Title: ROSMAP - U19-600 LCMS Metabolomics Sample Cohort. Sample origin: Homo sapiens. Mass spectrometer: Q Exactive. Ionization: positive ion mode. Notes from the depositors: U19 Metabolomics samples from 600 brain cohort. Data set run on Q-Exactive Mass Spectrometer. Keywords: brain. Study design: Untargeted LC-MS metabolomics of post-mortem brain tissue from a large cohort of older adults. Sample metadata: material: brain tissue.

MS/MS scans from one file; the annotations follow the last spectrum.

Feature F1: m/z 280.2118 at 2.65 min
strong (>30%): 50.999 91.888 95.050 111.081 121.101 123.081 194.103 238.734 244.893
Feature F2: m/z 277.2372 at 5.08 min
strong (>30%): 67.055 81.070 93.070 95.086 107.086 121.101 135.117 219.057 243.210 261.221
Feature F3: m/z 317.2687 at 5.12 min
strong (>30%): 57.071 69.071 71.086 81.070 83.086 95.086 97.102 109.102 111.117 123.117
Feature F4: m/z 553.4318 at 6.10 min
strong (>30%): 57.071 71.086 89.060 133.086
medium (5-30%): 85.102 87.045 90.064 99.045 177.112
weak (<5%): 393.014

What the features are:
F1 (280.2118): Ion formula C13H30NO5+; adduct and structure open. Another ion of the same compound would help confirm this.
Peak formulas, by exact mass: m/z 95.050 C6H7O+; m/z 111.081 C7H11O+; m/z 121.101 C9H13+; m/z 123.081 C8H11O+; m/z 194.103 C7H16NO5+ (C6H14 lost)
F2 (277.2372): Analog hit: MG 18:3 | [M+H]+ | delta -76.0313 | -C6H4. Ion C15H33O4+, neutral C15H32O4. Treat the relationship as a lead only.
Peak formulas, by exact mass: m/z 67.055 C5H7+; m/z 81.070 C6H9+; m/z 93.070 C7H9+; m/z 95.086 C7H11+; m/z 107.086 C8H11+; m/z 121.101 C9H13+; m/z 135.117 C10H15+
F3 (317.2687): Ion formula C18H37O4+; adduct and structure open.
Peak formulas, by exact mass: m/z 57.071 C4H9+; m/z 69.071 C5H9+; m/z 71.086 C5H11+; m/z 81.070 C6H9+; m/z 83.086 C6H11+; m/z 95.086 C7H11+; m/z 97.102 C7H13+; m/z 109.102 C8H13+; m/z 111.117 C8H15+; m/z 123.117 C9H15+
F4 (553.4318): Likely formula C29H60O9 ([M+H]+, ion C29H61O9+).
Peak formulas, by exact mass: m/z 57.071 C4H9+; m/z 71.086 C5H11+; m/z 85.102 C6H13+; m/z 87.045 C4H7O2+; m/z 89.060 C4H9O2+; m/z 99.045 C5H7O2+; m/z 133.086 C6H13O3+; m/z 177.112 C8H17O4+
Chance of each structure for C29H60O9 [M+H]+: 0.27 CCCCCCCCCCCCCOCCOCCOCCOCCOCCOCCOCCOCCO; 0.03 CCCCCCC(C)CCCCCOCCOCCOCCOCCOCCOCCOCCOCCO (in silico); 0.70 none of these
